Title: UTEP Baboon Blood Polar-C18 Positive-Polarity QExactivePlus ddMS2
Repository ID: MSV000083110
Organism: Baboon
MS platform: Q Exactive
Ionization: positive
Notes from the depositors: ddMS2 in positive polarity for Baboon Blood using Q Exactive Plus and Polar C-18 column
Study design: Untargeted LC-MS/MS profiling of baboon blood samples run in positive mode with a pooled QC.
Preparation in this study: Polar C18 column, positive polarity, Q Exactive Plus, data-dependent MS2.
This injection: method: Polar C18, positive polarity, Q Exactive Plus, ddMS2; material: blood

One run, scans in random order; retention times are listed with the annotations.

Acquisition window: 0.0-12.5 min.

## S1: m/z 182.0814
91.0542(25) (C7H7+ (C2H5NO3 lost)),113.9639(23),119.0492(148) (C8H7O+ (CH5NO2 lost)),123.0441(310) (C7H7O2+ (C2H5NO lost)),136.0758(999) (C8H10NO+ (CH2O2 lost)),137.0793(83),147.0441(173) (C9H7O2+ (H2O + NH3 lost)),165.0547(585) (C9H9O3+ (NH3 lost)),166.0580(58),182.0813(76) (C9H12NO3+ (precursor))
-> C9H11NO3, seen as [M+H]+. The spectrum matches Tyrosine, C(=O)(O)C(N)Cc1ccc(O)cc1 (MSI level 2). Observed at 0.5 min.

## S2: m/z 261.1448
84.0445(297) (C4H6NO+ (C7H15NO4 lost)),86.0964(999) (C5H12N+ (C6H9NO5 lost)),87.0997(50),130.0500(184) (C5H8NO3+ (C6H13NO2 lost)),132.1020(921) (C6H14NO2+ (C5H7NO3 lost)),133.1054(54),142.0499(29) (C6H8NO3+ (C5H13NO2 lost)),198.1126(199) (C10H16NO3+ (CH5NO2 lost)),244.1180(189) (C11H18NO5+ (NH3 lost)),261.1450(341) (C11H21N2O5+ (precursor))
-> Level 2: gamma-Glutamylleucine | C11H20N2O5 | [M+H]+ | CC(C)CC(NC(=O)CCC(N)C(=O)O)C(=O)O Regioisomers cannot be ruled out by MS2. Observed at 1.4 min.

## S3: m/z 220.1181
90.0550(999) (C3H8NO2+ (C6H10O3 lost)),116.0343(158) (C4H6NO3+ (C5H12O2 lost)),149.0389(90),172.9414(96),177.9671(109),184.0969(236) (C9H14NO3+ (2 H2O lost)),190.9527(88),193.0653(267),202.1075(399) (C9H16NO4+ (H2O lost)),220.1163(734) (C9H18NO5+ (precursor))
-> Formula C9H17NO5, ion [M+H]+. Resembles pantothenic acid (CC(C)(CO)C(O)C(=O)NCCC(=O)O) but not peak for peak; possibly an isomer. Observed at 0.9 min.

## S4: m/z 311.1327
117.0547(29),132.1021(32),133.0319(29),150.0583(57),159.0653(26),176.0659(31),212.0643(970) (C6H11N3NaO4+ (C5H9NO lost)),213.0676(59),276.0909(28),311.1328(999) (C11H20N4NaO5+ (precursor))
-> Likely formula C11H20N4O5 ([M+Na]+, ion C11H20N4NaO5+). Observed at 0.6 min.

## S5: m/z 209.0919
74.0237(133) (C2H4NO2+ (C8H9NO lost)),94.0652(999) (C6H8N+ (piece *c1ccccc1N)),120.0444(178) (C7H6NO+ (piece *C(=O)c1ccccc1N)),120.0808(140),121.0842(298),136.0758(444) (C8H10NO+ (piece *CC(=O)c1ccccc1N)),146.0601(511) (C9H8NO+ (CH5NO2 lost)),150.0548(271) (C8H8NO2+ (C2H5NO lost)),174.0550(315) (C10H8NO2+ (H2O + NH3 lost)),192.0656(835) (C10H10NO3+ (NH3 lost))
-> Putatively Kynurenine (C10H12N2O3, [M+H]+): Nc1ccccc1C(=O)CC(N)C(=O)O. Observed at 0.7 min.

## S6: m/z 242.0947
81.0700(184) (C6H9+ (C6H8ClNO2 lost)),125.0153(588) (C7H6Cl+ (C5H11NO2 lost)),138.9947(191) (C7H4ClO+ (C5H13NO lost)),177.9794(135),178.9749(148),179.0621(526) (C11H12Cl+ (CH5NO2 lost)),189.0467(143) (C12H10Cl+ (2 H2O + NH3 lost)),207.0571(999) (C12H12ClO+ (H2O + NH3 lost)),225.0678(273) (C12H14ClO2+ (NH3 lost)),242.0947(457) (C12H17ClNO2+ (precursor))
-> Likely formula C12H13ClO2 ([M+NH4]+, ion C12H17ClNO2+). Observed at 1.6 min.
Candidates for C12H13ClO2 [M+NH4]+, with the chance of each: 2-(2-chlorophenyl)-2-hydroxycyclohexan-1-one, O=C1CCCCC1(O)c1ccccc1Cl (0.17); not listed (0.83)

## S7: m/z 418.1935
72.0809(999) (C4H10N+),118.0863(820) (C5H12NO2+),129.1023(387) (C6H13N2O+),169.0609(545) (C7H9N2O3+),175.1079(617) (C7H15N2O3+),198.0875(453) (C8H12N3O3+),232.1294(312) (C9H18N3O4+ (C7H10N2O4 lost)),255.1089(309) (C10H15N4O4+ (C6H13NO4 lost)),283.1040(446) (C11H15N4O5+ (C5H13NO3 lost)),354.1775(364) (C15H24N5O5+ (CH2O2 + H2O lost))
-> Likely formula C16H27N5O8 ([M+H]+, ion C16H28N5O8+). Observed at 0.6 min.
Candidates for C16H27N5O8 [M+H]+, with the chance of each: CC(C)C(NC(=O)CNC(=O)CNC(=O)CNC(=O)C(N)CCC(=O)O)C(=O)O (in silico) (0.21); not listed (0.79)

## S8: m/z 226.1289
57.0338(223) (C3H5O+ (C5H15NO5 lost)),61.0287(23),75.0441(162) (C3H7O2+ (C5H13NO4 lost)),87.0441(23),117.0547(999) (C5H9O3+ (C3H11NO3 lost)),118.0580(52),131.0704(120) (C6H11O3+ (C2H9NO3 lost)),191.0915(434) (C8H15O5+ (H2O + NH3 lost)),192.0950(38),209.1020(41) (C8H17O6+ (NH3 lost))
-> The ion is C8H20NO6+. Observed at 0.6 min.

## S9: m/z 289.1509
72.0808(457) (C4H10N+),87.0554(170) (C3H7N2O+),115.0503(363) (C4H7N2O2+ (C7H14N2O3 lost)),118.0863(521) (C5H12NO2+ (C6H9N3O3 lost)),127.0503(187) (C5H7N2O2+ (C6H14N2O3 lost)),129.1023(572) (C6H13N2O+ (C5H8N2O4 lost)),172.0718(279) (C6H10N3O3+ (C5H11NO2 lost)),175.1078(999) (C7H15N2O3+ (C4H6N2O2 lost)),231.0841(147),271.1403(185) (C11H19N4O4+ (H2O lost))
-> Likely formula C11H20N4O5 ([M+H]+, ion C11H21N4O5+). Observed at 0.6 min.
Candidates for C11H20N4O5 [M+H]+, with the chance of each: CC(C)C(NC(=O)CNC(=O)CNC(=O)CN)C(=O)O (in silico) (0.22); not listed (0.78)

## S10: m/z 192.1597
57.0338(21),59.0494(26) (C3H7O+ (C6H15NO2 lost)),75.0441(20),98.0965(122) (C6H12N+ (C3H10O3 lost)),114.0914(15) (C6H12NO+ (C3H10O2 lost)),116.1070(58) (C6H14NO+ (C3H8O2 lost)),156.1384(134) (C9H18NO+ (2 H2O lost)),174.1489(554) (C9H20NO2+ (H2O lost)),175.1525(56),192.1596(999) (C9H22NO3+ (precursor))
-> [M+H]+ of Triisopropanolamine (C9H21NO3); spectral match. CC(O)CN(CC(C)O)CC(C)O. Observed at 0.4 min.

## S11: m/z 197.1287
70.0652(999) (C4H8N+ (C6H9NO2 lost)),82.0652(662) (C5H8N+ (C5H9NO2 lost)),113.9638(300),116.0707(886) (C5H10NO2+ (C5H7N lost)),131.9743(174),134.0967(212) (C9H12N+ (CH5NO2 lost)),153.0910(206) (C9H13O2+ (CH4N2 lost)),174.9854(193),181.0861(103),197.1288(495) (C10H17N2O2+ (precursor))
-> Likely formula C10H16N2O2 ([M+H]+, ion C10H17N2O2+). Observed at 1.3 min.

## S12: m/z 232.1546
57.0338(206) (C3H5O+ (C8H17NO3 lost)),60.0811(117) (C3H10N+ (C8H12O4 lost)),61.0287(32),85.0284(999) (C4H5O2+ (C7H17NO2 lost)),86.0317(40),113.0598(51) (C6H9O2+ (C5H13NO2 lost)),117.0546(566) (C5H9O3+ (C6H13NO lost)),173.0809(297) (C8H13O4+ (C3H9N lost)),191.0914(44),232.1544(673) (C11H22NO4+ (precursor))
-> acylcarnitine; CAR 4:0; C11H21NO4; [M+H]+. Observed at 1.0 min.

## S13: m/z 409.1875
146.0601(122) (C9H8NO+),159.0916(23),188.0707(999) (C11H10NO2+),189.0741(105),205.0972(402) (C11H13N2O2+),206.1006(38)
-> The ion is C22H25N4O4+. Likely class: Indoles and derivatives. Observed at 1.3 min.
Candidates for C11H12N2O2 [2M+H]+, with the chance of each: Tryptophan, NC(Cc1c[nH]c2ccccc12)C(=O)O (0.30); not listed (0.70)

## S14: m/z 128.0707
55.0546(51) (C4H7+ (C2H3NO2 lost)),57.0450(44),71.0492(45) (C4H7O+ (C2H3NO lost)),82.0651(708) (C5H8N+ (CH2O2 lost)),83.0684(40),84.0444(56) (C4H6NO+ (C2H4O lost)),86.0600(58) (C4H8NO+ (C2H2O lost)),100.0757(111) (C5H10NO+ (CO lost)),110.0601(71) (C6H8NO+ (H2O lost)),128.0707(999) (C6H10NO2+ (precursor))
-> The ion is C6H10NO2+. Observed at 1.4 min.

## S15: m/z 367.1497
144.0809(197) (C10H10N+),146.0600(211) (C9H8NO+),156.0807(187) (C11H10N+),188.0708(999) (C11H10NO2+ (C6H13NO5 lost)),229.0973(482) (C13H13N2O2+ (C4H10O5 lost)),230.0809(161) (C13H12NO3+ (C4H11NO4 lost)),247.1078(167),258.1128(179) (C15H16NO3+ (C2H7NO4 lost)),332.1122(252) (C17H18NO6+ (H2O + NH3 lost)),349.1395(388)
-> C17H22N2O7, [M+H]+: 1-beta-D-Glucopyranosyl-L-tryptophan or an isomer (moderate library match). NC(Cc1cn(C2OC(CO)C(O)C(O)C2O)c2ccccc12)C(=O)O. Observed at 1.2 min.

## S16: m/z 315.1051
57.0338(17) (C3H5O+),81.0698(19) (C6H9+),90.9478(20),95.0856(21) (C7H11+),113.9641(18),117.0546(67) (C5H9O3+ (C7H11NaO5 lost)),233.1017(24) (C10H17O6+ (C2H3NaO2 lost)),255.0841(272) (C10H16NaO6+ (C2H4O2 lost)),256.0862(28),315.1053(999) (C12H20NaO8+ (precursor))
-> Likely formula C12H20O8 ([M+Na]+, ion C12H20NaO8+). Observed at 1.4 min.
Candidates for C12H20O8 [M+Na]+, with the chance of each: [3-(2,3-diacetyloxypropoxy)-2-hydroxypropyl] acetate, CC(=O)OCC(O)COCC(COC(C)=O)OC(C)=O (0.30); CC(=O)OCC(COCC(CO)OC(C)=O)OC(C)=O (0.18); [2-(2,3-diacetyloxypropoxy)-3-hydroxypropyl] acetate, CC(=O)OCC(CO)OCC(COC(C)=O)OC(C)=O (0.08); [3-acetyloxy-2-(2-acetyloxy-1-methoxyethoxy)propyl] acetate, COC(COC(C)=O)OC(COC(C)=O)COC(C)=O (0.04); not listed (0.40)

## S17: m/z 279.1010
56.0498(114) (C3H6N+),84.0444(255) (C4H6NO+ (C6H13NO4S lost)),104.0529(558) (C4H10NS+ (C6H9NO5 lost)),130.0500(154) (C5H8NO3+ (C5H11NO2S lost)),133.0319(495) (C5H9O2S+ (piece *C(CCSC)C(=O)O)),149.0234(92),150.0584(999) (C5H12NO2S+ (C5H7NO3 lost)),216.0692(87) (C9H14NO3S+ (CH5NO2 lost)),262.0744(82) (C10H16NO5S+ (NH3 lost)),279.1007(210) (C10H19N2O5S+ (precursor))
-> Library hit: gamma-Glutamylmethionine; C10H18N2O5S; [M+H]+; CSCCC(N=C(O)CCC(N)C(=O)O)C(=O)O. Observed at 0.7 min.

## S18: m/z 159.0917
106.9920(57),113.9637(141),118.0651(76) (C8H8N+ (C2H3N lost)),125.0025(119),128.9508(70),130.0652(104) (C9H8N+ (CH3N lost)),131.9743(50),132.0808(440) (C9H10N+ (HCN lost)),142.0652(52) (C10H8N+ (NH3 lost)),159.0917(999) (C10H11N2+ (precursor))
-> The ion is C10H11N2+. Observed at 1.3 min.

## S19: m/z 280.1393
72.0809(493) (C4H10N+),85.0285(158) (C4H5O2+ (C7H17NO5 lost)),114.0914(428) (C6H12NO+ (C5H10O6 lost)),118.0863(999) (C5H12NO2+ (C6H10O5 lost)),160.0969(568) (C7H14NO3+ (C4H8O4 lost)),198.1126(131) (C10H16NO3+ (CH6O4 lost)),216.1232(360) (C10H18NO4+ (CH2O2 + H2O lost)),244.1181(381) (C11H18NO5+ (2 H2O lost)),262.1287(417) (C11H20NO6+ (H2O lost)),280.1392(204) (C11H22NO7+ (precursor))
-> Likely formula C11H21NO7 ([M+H]+, ion C11H22NO7+). Observed at 0.5 min.
Candidates for C11H21NO7 [M+H]+, with the chance of each: CC(C)C(NC(C=O)C(O)C(O)C(O)CO)C(=O)O (0.15); N-(1-deoxy-fructopyranos-1-yl)-valine betaine, CC(C)C(NCC1(O)OCC(O)C(O)C1O)C(=O)O (0.10); CC(C)C(NCC(=O)C(O)C(O)C(O)CO)C(=O)O (0.07); N-(1-Deoxy-1-fructosyl)valine, CC(C)C(NCC1(O)OC(CO)C(O)C1O)C(=O)O (0.05); CC(C)C(NC1OC(CO)C(O)C(O)C1O)C(=O)O (0.04); not listed (0.59)

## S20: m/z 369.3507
81.0700(234) (C6H9+),83.0856(133) (C6H11+),95.0856(270) (C7H11+),109.1013(325) (C8H13+),135.1169(308) (C10H15+),147.1169(466) (C11H15+),149.1326(163) (C11H17+),161.1326(396) (C12H17+),175.1483(155) (C13H19+ (C14H26 lost)),369.3516(999) (C27H45+ (precursor))
-> The ion is C27H45+. Likely class: Steroids and steroid derivatives. Observed at 0.9 min.

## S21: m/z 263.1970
72.0445(41) (C3H6NO+ (C9H21NO3 lost)),81.0700(37),98.0965(80) (C6H12N+ (C6H15NO4 lost)),130.0864(429) (C6H12NO2+ (C6H15NO2 lost)),156.1384(196) (C9H18NO+ (C3H9NO3 lost)),174.1490(999) (C9H20NO2+ (C3H7NO2 lost)),175.1525(97),221.0112(40),245.2267(39),263.1971(382) (C12H27N2O4+ (precursor))
-> Likely formula C12H26N2O4 ([M+H]+, ion C12H27N2O4+). Observed at 1.1 min.

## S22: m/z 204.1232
60.0447(87),60.0811(193) (C3H10N+ (C6H8O4 lost)),72.0809(39),85.0285(999) (C4H5O2+ (C5H13NO2 lost)),144.1021(36) (C7H14NO2+ (C2H4O2 lost)),145.0497(237) (C6H9O4+ (C3H9N lost)),164.0525(39),173.0579(118),177.0338(46),204.1232(762) (C9H18NO4+ (precursor))
-> Level 3: C9H18NO4 | [M]+ | Acetylcarnitine or isomer | CC(=O)OC(CC(=O)O)C[N+](C)(C)C In shorthand, CAR 2:0. Observed at 0.5 min.

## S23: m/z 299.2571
57.0702(575) (C4H9+),69.0700(787) (C5H9+),81.0700(797) (C6H9+),83.0855(827) (C6H11+),85.1012(650) (C6H13+),95.0856(999) (C7H11+),97.1013(943) (C7H13+),109.1013(523) (C8H13+ (C10H22O3 lost)),257.2669(532),299.2579(735) (C18H35O3+ (precursor))
-> The ion is C18H35O3+. Observed at 0.8 min.

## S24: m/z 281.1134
88.0393(410) (C3H6NO2+ (C10H11NO3 lost)),120.0808(863) (C8H10N+ phenylalanine immonium),166.0863(999) (C9H12NO2+ (C4H5NO3 lost)),175.0867(322) (C10H11N2O+ (C3H6O4 lost)),200.0707(363) (C12H10NO2+ (CH7NO3 lost)),221.0922(215) (C11H13N2O3+ (piece *C(N)C(O)=NC(Cc1ccccc1)C(=O)O)),235.1078(369) (C12H15N2O3+ (CH2O2 lost)),246.0761(248) (C13H12NO4+ (H2O + NH3 lost)),263.1028(97) (C13H15N2O4+ (H2O lost)),281.1133(193) (C13H17N2O5+ (precursor))
-> [M+H]+ of Asp-Phe (C13H16N2O5); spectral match. C(Cc1ccccc1)(N=C(O)C(N)CC(=O)O)C(=O)O. Observed at 1.4 min.

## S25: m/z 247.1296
70.0288(371) (C3H4NO+ (C7H15NO4 lost)),74.0237(194) (C2H4NO2+ (C8H15NO3 lost)),86.0965(989) (C5H12N+ (C5H7NO5 lost)),107.0856(125) (C8H11+ (C2H8N2O5 lost)),121.1012(113) (C9H13+ (CH6N2O5 lost)),124.0871(273),132.1020(547) (C6H14NO2+ (C4H5NO3 lost)),201.1235(999) (C9H17N2O3+ (CH2O2 lost)),224.9275(511),247.1295(447) (C10H19N2O5+ (precursor))
-> Likely formula C10H18N2O5 ([M+H]+, ion C10H19N2O5+). Observed at 1.0 min.
Candidates for C10H18N2O5 [M+H]+, with the chance of each: beta-Aspartylleucine, CC(C)CC(NC(=O)CC(N)C(=O)O)C(=O)O (0.13); not listed (0.87)

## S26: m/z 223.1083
113.9638(365),120.0809(999) (C8H10N+ (C3H5NO3 lost)),131.9744(136),141.9587(466),159.9693(593),166.0864(887) (C9H12NO2+ (C2H3NO lost)),177.1024(344) (C10H13N2O+ (CH2O2 lost)),199.9968(158),200.9725(122),205.0417(95)
-> [M+H]+ of C11H14N2O3: Glycyl-phenylalanine, NCC(=O)NC(Cc1ccccc1)C(=O)O, or an isomer much like it. Observed at 1.3 min.
Candidates for C11H14N2O3 [M+H]+, with the chance of each: Glycyl-phenylalanine, NCC(=O)NC(Cc1ccccc1)C(=O)O (0.92); not listed (0.08)

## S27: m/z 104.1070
56.0498(16) (C3H6N+ (C2H8O lost)),58.0654(271) (C3H8N+ (C2H6O lost)),59.0688(10),60.0446(9),60.0810(128) (C3H10N+ (C2H4O lost)),61.0109(30),62.0603(12) (C2H8NO+ (C3H6 lost)),85.0284(12),86.0600(17),104.1070(999) (C5H14NO+ (precursor))
-> The ion is C5H14NO+. Observed at 0.5 min.

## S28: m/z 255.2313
57.0702(988) (C4H9+ (C12H22O2 lost)),69.0700(939) (C5H9+ (C11H22O2 lost)),71.0856(723) (C5H11+ (C11H20O2 lost)),81.0700(841) (C6H9+ (C10H22O2 lost)),83.0855(999) (C6H11+ (C10H20O2 lost)),95.0855(935) (C7H11+ (C9H20O2 lost)),97.1012(833) (C7H13+ (C9H18O2 lost)),135.1168(685) (C10H15+ (C6H16O2 lost)),195.0629(716),219.2107(640) (C16H27+ (2 H2O lost))
-> The ion is C16H31O2+. Likely class: Fatty Acyls. Observed at 1.0 min.

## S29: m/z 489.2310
72.0809(421) (C4H10N+),118.0863(485) (C5H12NO2+),129.1023(327) (C6H13N2O+),172.0718(319) (C6H10N3O3+),173.0922(591) (C7H13N2O3+),175.1078(999) (C7H15N2O3+),201.0872(557) (C8H13N2O4+),271.1404(303) (C11H19N4O4+),289.1508(674) (C11H21N4O5+),489.2308(605) (C19H33N6O9+ (precursor))
-> Likely formula C19H32N6O9 ([M+H]+, ion C19H33N6O9+). Likely class: Polypeptides. Observed at 0.6 min.

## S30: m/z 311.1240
84.0444(281) (C4H6NO+),123.0441(136) (C7H7O2+ (C7H12N2O4 lost)),130.0499(163) (C5H8NO3+ (C9H11NO3 lost)),136.0758(774) (C8H10NO+ tyrosine immonium),147.0441(115) (C9H7O2+ (C5H12N2O4 lost)),165.0547(956) (C9H9O3+ (piece *C(Cc1ccc(O)cc1)C(=O)O)),182.0813(999) (C9H12NO3+ (C5H7NO3 lost)),202.0863(120) (C12H12NO2+ (C2H7NO4 lost)),294.0972(124) (C14H16NO6+ (NH3 lost)),311.1234(216) (C14H19N2O6+ (precursor))
-> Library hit: Glutamyltyrosine; C14H18N2O6; [M+H]+; NC(CCC(O)=NC(Cc1ccc(O)cc1)C(=O)O)C(=O)O. Observed at 0.8 min.

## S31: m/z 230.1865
100.0757(32),125.1074(235) (C7H13N2+ (C4H11NO2 lost)),126.0914(449) (C7H12NO+ (C4H12N2O lost)),127.0949(33),128.9508(41),143.1180(105) (C7H15N2O+ (C4H9NO lost)),146.9617(31),164.9845(22),185.1286(999) (C9H17N2O2+ (C2H7N lost)),186.1321(92)
-> The ion is C11H24N3O2+. Likely class: Carboxylic acids and derivatives. Observed at 1.2 min.

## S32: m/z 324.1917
57.0702(64) (C4H9+),71.0856(49) (C5H11+),233.1653(71) (C14H21N2O+ (C2H5NO3 lost)),247.2422(52),251.1755(146) (C14H23N2O2+ (C2H3NO2 lost)),260.1758(61) (C15H22N3O+ (CH2O2 + H2O lost)),265.2529(65),278.1865(386) (C15H24N3O2+ (CH2O2 lost)),279.1909(56),324.1919(999) (C16H26N3O4+ (precursor))
-> Likely formula C16H25N3O4 ([M+H]+, ion C16H26N3O4+). Observed at 1.6 min.

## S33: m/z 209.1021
57.0338(679) (C3H5O+ (C5H12O5 lost)),61.0287(51) (C2H5O2+ (C6H12O4 lost)),75.0441(579) (C3H7O2+ (C5H10O4 lost)),87.0441(62) (C4H7O2+ (C4H10O4 lost)),101.0598(25),117.0547(999) (C5H9O3+ (C3H8O3 lost)),118.0580(55),131.0704(243) (C6H11O3+ (C2H6O3 lost)),149.0809(42) (C6H13O4+ (C2H4O2 lost)),191.0916(235) (C8H15O5+ (H2O lost))
-> Likely formula C8H16O6 ([M+H]+, ion C8H17O6+). Observed at 0.6 min.

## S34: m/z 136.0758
57.0338(19),87.0999(45),91.0543(781) (C7H7+ (CH3NO lost)),92.0576(63),107.0491(16),109.0650(37) (C7H9O+ (HCN lost)),118.0648(35) (C8H8N+ (H2O lost)),119.0492(590) (C8H7O+ (NH3 lost)),120.0526(50),136.0758(999) (C8H10NO+ (precursor))
-> The ion is C8H10NO+. May be an in-source fragment. Observed at 0.5 min.

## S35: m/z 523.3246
84.0807(20),159.0652(23) (C7H11O4+),218.0765(13),231.0842(100) (C8H16NaO6+),365.2679(75),381.3004(75) (C23H41O4+ (C4H7NaO4 lost)),403.2837(56),463.3033(348) (C25H44NaO6+ (C2H4O2 lost)),464.3066(78),523.3248(999) (C27H48NaO8+ (precursor))
-> Likely formula C27H48O8 ([M+Na]+, ion C27H48NaO8+). Observed at 0.6 min.
Candidates for C27H48O8 [M+Na]+, with the chance of each: 2,3-diacetyloxypropyl 12-acetyloxyoctadecanoate, CCCCCCC(CCCCCCCCCCC(=O)OCC(COC(C)=O)OC(C)=O)OC(C)=O (0.18); CCCCCCCC(CCCCCCCCCC(=O)OCC(COC(C)=O)OC(C)=O)OC(C)=O (0.09); 2,3-diacetyloxypropyl 3-acetyloxyoctadecanoate, CCCCCCCCCCCCCCCC(CC(=O)OCC(COC(C)=O)OC(C)=O)OC(C)=O (0.05); 1,3-diacetyloxypropan-2-yl 12-acetyloxyoctadecanoate, CCCCCCC(CCCCCCCCCCC(=O)OC(COC(C)=O)COC(C)=O)OC(C)=O (0.05); 1,3-diacetyloxypropan-2-yl 9-acetyloxyoctadecanoate, CCCCCCCCCC(CCCCCCCC(=O)OC(COC(C)=O)COC(C)=O)OC(C)=O (0.04); not listed (0.59)
